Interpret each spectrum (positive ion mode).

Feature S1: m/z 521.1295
peakList = [(147.044, 8, "C9H7O2+"), (153.018, 50, "C7H5O4+"), (154.020, 4), (171.028, 3), (273.075, 100, "C15H13O5+"), (274.079, 15)]
Interpretation: Ion formula C24H25O13+; adduct and structure open. Class: Flavonoids. Estimated probability 1.00. Observed at 257 s.

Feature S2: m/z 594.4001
peakList = [(161.132, 4, "C12H17+"), (253.195, 4, "C19H25+"), (255.211, 29, "C19H27+"), (256.213, 6), (435.273, 20, "C25H39O6+"), (574.378, 14), (576.390, 100, "C33H54NO7+"), (577.392, 40), (578.394, 6), (594.400, 21, "precursor")]
Interpretation: Likely formula C33H55NO8 ([M+H]+, ion C33H56NO8+). Class: Steroids and steroid derivatives. Estimated probability 0.93. Observed at 245 s.
Possible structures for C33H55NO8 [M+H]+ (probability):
CC1CNC2(OC3CC4C5CCC6CC(OC7OC(CO)C(O)C(O)C7O)CCC6(C)C5CCC4(C)C3C2C)C(O)C1 (in silico): 0.18
other: 0.82

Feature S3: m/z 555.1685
peakList = [(153.017, 5), (307.116, 12, "C14H20NaO6+"), (363.061, 3), (389.106, 4, "C14H22NaO11+"), (469.170, 28, "C22H29O11+"), (470.172, 5), (511.179, 100, "C22H32NaO12+"), (512.182, 23), (513.179, 4), (555.168, 78, "precursor")]
Interpretation: Likely formula C23H32O14 ([M+Na]+, ion C23H32NaO14+). Class: Organooxygen compounds. Estimated probability 0.98. Observed at 216 s.

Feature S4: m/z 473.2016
peakList = [(95.086, 52, "C7H11+"), (119.085, 16, "C9H11+"), (123.080, 89, "C8H11O+"), (135.117, 30, "C10H15+"), (149.097, 56), (161.132, 18, "C12H17+"), (165.126, 18), (189.127, 28, "C13H17O+"), (207.138, 100, "C13H19O2+"), (208.141, 18)]
Interpretation: Likely formula C22H32O11 ([M+H]+, ion C22H33O11+). Estimated probability 0.91. Observed at 221 s.

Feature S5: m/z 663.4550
peakList = [(439.205, 38), (440.202, 7), (495.268, 100), (496.272, 37), (551.329, 83, "C34H48O4P+"), (552.331, 33), (553.344, 6), (607.391, 43, "C38H56O4P+"), (608.392, 20), (663.452, 29, "precursor")]
Interpretation: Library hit: Tris(2,4-di-tert-butylphenyl)phosphate; C42H63O4P; [M+H]+; CC(C)(C)c1ccc(OP(=O)(Oc2ccc(C(C)(C)C)cc2C(C)(C)C)Oc2ccc(C(C)(C)C)cc2C(C)(C)C)c(C(C)(C)C)c1. (Organic phosphoric acids and derivatives). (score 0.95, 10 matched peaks). Observed at 707 s.

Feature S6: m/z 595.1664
peakList = [(287.055, 100, "C15H11O6+"), (288.057, 16), (307.096, 4, "C19H15O4+"), (325.107, 25, "C19H17O5+"), (326.111, 6), (351.086, 10, "C20H15O6+"), (439.187, 6), (460.176, 5), (574.375, 29), (575.377, 12)]
Interpretation: Ion formula C27H31O15+; adduct and structure open. Class: Flavonoids. Estimated probability 1.00. Observed at 237 s.

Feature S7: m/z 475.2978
peakList = [(147.114, 6), (251.047, 90, "C12H12O4P+"), (252.049, 10), (307.108, 100, "C16H20O4P+"), (308.111, 15), (363.172, 78, "C20H28O4P+"), (364.174, 27), (419.230, 8), (475.295, 5, "precursor")]
Interpretation: Likely formula C28H43O4P ([M+H]+, ion C28H44O4P+). Class: Organic phosphoric acids and derivatives. Estimated probability 0.90. Observed at 496 s.
Possible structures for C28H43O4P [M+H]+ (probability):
bis(2,4-ditert-butylphenyl) hydrogen phosphate, CC(C)(C)c1ccc(OP(=O)(O)Oc2ccc(C(C)(C)C)cc2C(C)(C)C)c(C(C)(C)C)c1: 0.30
bis(2,6-ditert-butylphenyl) hydrogen phosphate, CC(C)(C)c1cccc(C(C)(C)C)c1OP(=O)(O)Oc1c(C(C)(C)C)cccc1C(C)(C)C: 0.07
CC(C)(C)CC(C)(C)c1ccc(OP(=O)(O)Oc2ccc(C(C)(C)CC(C)(C)C)cc2)cc1: 0.04
bis(3,5-ditert-butylphenyl) hydrogen phosphate, CC(C)(C)c1cc(OP(=O)(O)Oc2cc(C(C)(C)C)cc(C(C)(C)C)c2)cc(C(C)(C)C)c1: 0.03
other: 0.56

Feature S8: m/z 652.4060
peakList = [(273.221, 21, "C19H29O+"), (383.295, 17, "C26H39O2+"), (412.321, 34, "C27H42NO2+"), (413.322, 11), (430.333, 39, "C27H44NO3+"), (431.336, 9), (472.342, 15, "C29H46NO4+"), (592.385, 100, "C33H54NO8+"), (593.387, 39), (652.406, 93, "precursor")]
Interpretation: Likely formula C35H57NO10 ([M+H]+, ion C35H58NO10+). Class: Steroids and steroid derivatives. Estimated probability 0.95. Observed at 243 s.
Possible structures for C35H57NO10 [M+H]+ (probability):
CC(=O)OC1CC(CO)CNC12OC1CC3C4CCC5CC(OC6OC(CO)C(O)C(O)C6O)CCC5(C)C4CCC3(C)C1C2C (in silico): 0.15
other: 0.85

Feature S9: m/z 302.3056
peakList = [(88.077, 5), (106.087, 7), (258.279, 3, "C16H36NO+"), (284.294, 11, "C18H38NO+"), (302.306, 100, "precursor")]
Interpretation: Ion formula C18H40NO2+; adduct and structure open. Estimated probability 1.00. Observed at 386 s.

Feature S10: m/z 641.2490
peakList = [(201.054, 10, "C12H9O3+"), (293.082, 19, "C18H13O4+"), (307.098, 25, "C22H13NO+•"), (325.107, 100, "C19H17O5+"), (326.111, 22), (351.086, 57, "C20H15O6+"), (352.090, 13), (460.180, 10), (462.190, 19, "C27H28NO6+"), (488.170, 10, "C28H26NO7+")]
Interpretation: Likely formula C36H36N2O9 ([M+H]+, ion C36H37N2O9+). Class: 2-arylbenzofuran flavonoids. Estimated probability 0.98. Observed at 295 s.
Possible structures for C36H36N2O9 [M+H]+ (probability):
COc1cc(C2Oc3c(OC)cc(C=CC(=O)NCCc4ccc(O)cc4)cc3C2C(=O)NCC(O)c2ccc(O)cc2)ccc1O (in silico): 0.15
other: 0.85

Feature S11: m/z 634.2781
peakList = [(157.097, 13, "C7H13N2O2+"), (293.079, 9), (307.095, 14, "C17H13N3O3+•"), (323.093, 13), (325.107, 60, "C19H17O5+"), (326.112, 15), (351.085, 100), (352.091, 21), (460.178, 9), (486.152, 10)]
Interpretation: Likely formula C34H39N3O9 ([M+H]+, ion C34H40N3O9+). Estimated probability 0.91. Observed at 264 s.

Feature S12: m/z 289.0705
peakList = [(123.045, 4, "C7H7O2+"), (135.044, 17, "C8H7O2+"), (139.038, 3), (145.028, 14, "C9H5O2+"), (153.018, 100, "C7H5O4+"), (154.019, 5), (161.060, 3, "C10H9O2+"), (163.039, 53, "C9H7O3+"), (179.034, 4, "C9H7O4+"), (289.070, 23, "precursor")]
Interpretation: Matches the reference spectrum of Eriodictyol. Formula C15H12O6, ion [M+H]+, structure O=C1CC(c2ccc(O)c(O)c2)Oc2cc(O)cc(O)c21. The isomer 3-(3,4-Dihydroxyphenyl)-1-(2,4,6-trihydroxyphenyl)prop-2-en-1-one (O=C(C=Cc1ccc(O)c(O)c1)c1c(O)cc(O)cc1O) fits about as well. (Flavonoids). Observed at 265 s.

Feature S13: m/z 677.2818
peakList = [(204.065, 40, "C11H10NO3+"), (285.122, 21), (303.134, 35, "C16H19N2O4+"), (325.117, 49, "C15H19NO7+•"), (462.165, 23, "C25H24N3O6+"), (474.165, 92, "C26H24N3O6+"), (475.171, 29), (585.234, 22, "C32H33N4O7+"), (627.243, 100, "C34H35N4O8+"), (628.247, 44)]
Interpretation: Likely formula C35H40N4O10 ([M+H]+, ion C35H41N4O10+). Class: Tetrapyrroles and derivatives. Estimated probability 0.99. Observed at 269 s.
Possible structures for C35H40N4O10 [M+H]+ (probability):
Ep-PxB-3, COC(=O)C1C(=O)c2c([nH]c(Cc3[nH]c(C=O)c(C)c3CCO)c2C)C1c1[nH]c(C=C2NC(=O)C(C(O)CO)=C2C)c(C)c1CCC(=O)O (in silico): 0.11
other: 0.89

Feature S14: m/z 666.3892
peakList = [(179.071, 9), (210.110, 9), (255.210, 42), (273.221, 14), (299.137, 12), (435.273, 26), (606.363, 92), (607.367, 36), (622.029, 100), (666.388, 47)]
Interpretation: Unknown. Observed at 252 s.

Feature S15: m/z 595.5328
peakList = [(135.119, 7), (203.049, 6), (239.235, 8), (257.243, 7), (265.253, 6, "C18H33O+"), (313.273, 100, "C19H37O3+"), (314.275, 21), (339.290, 78, "C21H39O3+"), (340.294, 16), (577.516, 22)]
Interpretation: Tentative composition C37H71O5+. Observed at 660 s.

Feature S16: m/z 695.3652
peakList = [(222.112, 23, "C12H16NO3+"), (223.116, 3), (289.071, 1), (293.186, 13, "C16H25N2O3+"), (294.188, 2), (457.236, 3, "C30H33O4+"), (474.261, 1), (513.307, 1, "C28H41N4O5+"), (531.316, 3, "C28H43N4O6+"), (695.365, 100, "precursor")]
Interpretation: Likely formula C37H50N4O9 ([M+H]+, ion C37H51N4O9+). Class: Phenols. Estimated probability 0.99. Observed at 223 s.
Possible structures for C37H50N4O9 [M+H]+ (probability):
NCCCN(CCCCN(CCCNC(=O)CCc1ccc(O)c(O)c1)C(=O)CCc1ccc(O)c(O)c1)C(=O)CCc1ccc(O)c(O)c1: 0.19
O=C(CCc1ccc(O)c(O)c1)NCCCNCCCCN(CCCNC(=O)CCc1ccc(O)c(O)c1)C(=O)CCc1ccc(O)c(O)c1 (in silico): 0.19
other: 0.62

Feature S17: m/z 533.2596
peakList = [(127.039, 6, "C6H7O3+"), (133.101, 16, "C10H13+"), (137.097, 13), (149.132, 10, "C11H17+"), (151.111, 12, "C10H15O+"), (165.126, 13, "C11H17O+"), (166.129, 5), (191.143, 14, "C13H19O+"), (209.154, 100, "C13H21O2+"), (210.157, 12)]
Interpretation: Likely formula C25H40O12 ([M+H]+, ion C25H41O12+). Class: Fatty Acyls. Estimated probability 0.96. Observed at 222 s.

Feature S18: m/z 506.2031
peakList = [(117.033, 2), (145.028, 18, "C9H5O2+"), (151.073, 3), (177.054, 100, "C10H9O3+"), (178.058, 14), (344.151, 11)]
Interpretation: Ion formula C25H32NO10+; adduct and structure open. Class: Organooxygen compounds. Estimated probability 0.99. Observed at 234 s.

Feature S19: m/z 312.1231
peakList = [(89.039, 3), (117.033, 22, "C8H5O+"), (134.037, 3), (145.028, 100, "C9H5O2+"), (146.032, 9), (149.059, 20, "C9H9O2+"), (177.054, 100, "C10H9O3+"), (178.058, 11)]
Interpretation: Ion formula C18H18NO4+; adduct and structure open. Estimated probability 1.00. Observed at 231 s.

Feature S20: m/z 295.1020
peakList = [(69.035, 21), (73.029, 34, "C3H5O2+"), (85.029, 58, "C4H5O2+"), (87.044, 13, "C4H7O2+"), (97.029, 58, "C5H5O2+"), (109.029, 10), (115.039, 100, "C5H7O3+"), (127.039, 28, "C6H7O3+"), (133.049, 36, "C5H9O4+"), (179.034, 15, "C9H7O4+")]
Interpretation: Ion formula C11H19O9+; adduct and structure open. Estimated probability 1.00. Observed at 242 s.

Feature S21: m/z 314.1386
peakList = [(93.070, 6, "C7H9+"), (103.055, 12, "C8H7+"), (117.033, 19, "C8H5O+"), (121.065, 70, "C8H9O+ (*CCc1ccc(O)cc1)"), (122.067, 7), (145.028, 89, "C9H5O2+"), (146.031, 8), (149.060, 16, "C9H9O2+ (*C=Cc1ccc(O)c(OC)c1)"), (177.054, 100, "C10H9O3+ feruloyl acylium"), (178.058, 9)]
Interpretation: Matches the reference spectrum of feruloyltyramine. Formula C18H19NO4, ion [M+H]+, structure COc1cc(C=CC(=O)NCCc2ccc(O)cc2)ccc1O. Compound class: Benzenoids / Phenols. Observed at 267 s.

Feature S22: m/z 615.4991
peakList = [(109.102, 9, "C8H13+"), (121.100, 9, "C9H13+"), (147.116, 10, "C11H15+"), (261.220, 20), (335.257, 31, "C21H35O3+"), (337.275, 43, "C21H37O3+"), (338.276, 9), (339.288, 9), (597.488, 19, "C39H65O4+"), (615.499, 100, "precursor")]
Interpretation: Tentative composition C39H67O5+. Observed at 595 s.

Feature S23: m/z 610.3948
peakList = [(161.132, 4), (255.210, 23, "C19H27+"), (256.215, 6), (273.222, 3), (435.274, 11, "C25H39O6+"), (545.347, 4, "C32H49O7+"), (592.385, 100, "C33H54NO8+"), (593.387, 36), (594.391, 7), (610.396, 33)]
Interpretation: Likely formula C33H55NO9 ([M+H]+, ion C33H56NO9+). Class: Steroids and steroid derivatives. Estimated probability 0.95. Observed at 247 s.
Possible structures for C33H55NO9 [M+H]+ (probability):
CC1C2C(CC3C4CCC5CC(OC6OC(CO)C(O)C(O)C6O)CCC5(C)C4CCC32C)OC12NCC(CO)CC2O (in silico): 0.18
other: 0.82

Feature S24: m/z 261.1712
peakList = [(103.055, 13, "C8H7+"), (114.102, 5, "C5H12N3+"), (131.049, 100, "C9H7O+"), (132.053, 10), (201.137, 4), (202.124, 12), (203.125, 2), (244.144, 3), (261.169, 5, "precursor")]
Interpretation: Likely formula C14H20N4O ([M+H]+, ion C14H21N4O+). Class: Cinnamic acids and derivatives. Estimated probability 0.98. Observed at 221 s.
Possible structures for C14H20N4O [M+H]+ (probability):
N-[4-(diaminomethylideneamino)butyl]-3-phenylprop-2-enamide, N=C(N)NCCCCNC(=O)C=Cc1ccccc1 (in silico): 0.23
other: 0.77

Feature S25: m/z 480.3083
peakList = [(95.086, 7, "C7H11+"), (98.987, 5), (127.015, 11, "C2H8O4P+"), (148.997, 16), (149.133, 7, "C11H17+"), (183.042, 8, "C5H12O5P+"), (201.049, 5), (337.211, 5), (337.275, 100, "C21H37O3+"), (338.279, 27)]
Interpretation: Likely formula C23H43O7P ([M+NH4]+, ion C23H47NO7P+). Class: Glycerophospholipids. Estimated probability 0.97. Observed at 448 s.
Possible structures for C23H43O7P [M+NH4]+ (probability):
CCCCCC=CCC=CCCCCCCCC(=O)OCC(O)COP(=O)(O)OCC: 0.45
CCCCCC=CCC=CCCCCCCCC(=O)OCC(O)COP(=O)(OC)OC (in silico): 0.06
other: 0.49

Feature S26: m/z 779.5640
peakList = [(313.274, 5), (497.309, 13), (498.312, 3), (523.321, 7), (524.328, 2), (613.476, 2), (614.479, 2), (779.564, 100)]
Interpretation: No confident match or formula. Observed at 697 s.

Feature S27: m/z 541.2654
peakList = [(121.102, 14), (149.095, 13, "C10H13O+"), (153.091, 25, "C9H13O2+"), (173.133, 25, "C13H17+"), (219.140, 18), (257.190, 16, "C18H25O+"), (275.200, 100, "C18H27O2+"), (276.203, 16), (293.212, 68, "C18H29O3+"), (294.218, 21, "C18H30O3+•")]
Interpretation: Ion formula C27H41O11+; adduct and structure open. Estimated probability 0.98. Observed at 293 s.

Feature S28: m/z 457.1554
peakList = [(73.030, 11), (85.029, 34, "C4H5O2+"), (97.029, 42, "C5H5O2+"), (115.038, 45, "C5H7O3+"), (127.039, 45, "C6H7O3+"), (133.049, 45, "C5H9O4+"), (145.049, 100, "C6H9O4+"), (163.060, 31, "C6H11O5+"), (241.071, 9, "C11H13O6+"), (295.101, 15, "C11H19O9+")]
Interpretation: Ion formula C17H29O14+; adduct and structure open. Class: Organooxygen compounds. Estimated probability 0.97. Observed at 242 s.

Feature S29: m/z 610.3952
peakList = [(255.211, 9, "C19H27+"), (273.221, 38, "C19H29O+"), (274.224, 7), (303.048, 9), (430.332, 100, "C27H44NO3+"), (431.335, 34), (448.342, 9, "C27H46NO4+"), (592.383, 76, "C33H54NO8+"), (593.387, 24), (610.396, 92, "precursor")]
Interpretation: Likely formula C33H55NO9 ([M+H]+, ion C33H56NO9+). Class: Steroids and steroid derivatives. Estimated probability 0.97. Observed at 219 s.
Possible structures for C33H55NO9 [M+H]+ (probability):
CC1C2C(CC3C4CCC5CC(OC6OC(CO)C(O)C(O)C6O)CCC5(C)C4CCC32C)OC12NCC(CO)CC2O (in silico): 0.16
CC1C2C(CC3C4CCC5CC(O)CCC5(C)C4CCC32C)OC12NCC(CO)CC2OC1OC(CO)C(O)C(O)C1O (in silico): 0.04
other: 0.80

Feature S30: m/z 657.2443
peakList = [(270.112, 19, "C16H16NO3+"), (293.080, 15, "C18H13O4+"), (307.095, 24, "C19H15O4+"), (325.107, 100, "C19H17O5+"), (326.109, 25), (351.087, 83, "C20H15O6+"), (352.089, 20), (380.114, 23, "C24H16N2O3+•"), (460.176, 19, "C27H26NO6+"), (486.157, 22)]
Interpretation: Likely formula C36H36N2O10 ([M+H]+, ion C36H37N2O10+). Estimated probability 0.98. Observed at 272 s.
Possible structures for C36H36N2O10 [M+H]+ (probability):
COc1cc(C2Oc3c(OC)cc(C=CC(=O)NCC(O)c4ccc(O)cc4)cc3C2C(=O)NCC(O)c2ccc(O)cc2)ccc1O (in silico): 0.20
other: 0.80

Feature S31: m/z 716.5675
peakList = [(252.268, 23, "C17H34N+"), (264.269, 100, "C18H34N+"), (265.270, 18), (282.278, 11, "C18H36NO+"), (506.491, 10, "C33H64NO2+"), (518.496, 26), (519.497, 13), (536.502, 24, "C34H66NO3+"), (537.508, 7), (698.554, 6, "C40H76NO8+")]
Interpretation: Likely formula C40H77NO9 ([M+H]+, ion C40H78NO9+). Class: Sphingolipids. Estimated probability 1.00. Observed at 617 s.

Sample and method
Source given for the study: food metagenome
Acquired on: maXis
Preparation in this study: Standard ethanol extraction; C18 reversed-phase UHPLC; Bruker maXis Impact QTOF, positive polarity LC-MS/MS.
This injection: extract: ethanol; material: small red cherry tomato; method: C18 RP-UHPLC, positive mode, maXis Impact
Dataset: GFOP - Food - Plate20 fruit/veg
Tags: Global FoodOmics, GFOP, food, fruit, vegetable, metabolome
Repository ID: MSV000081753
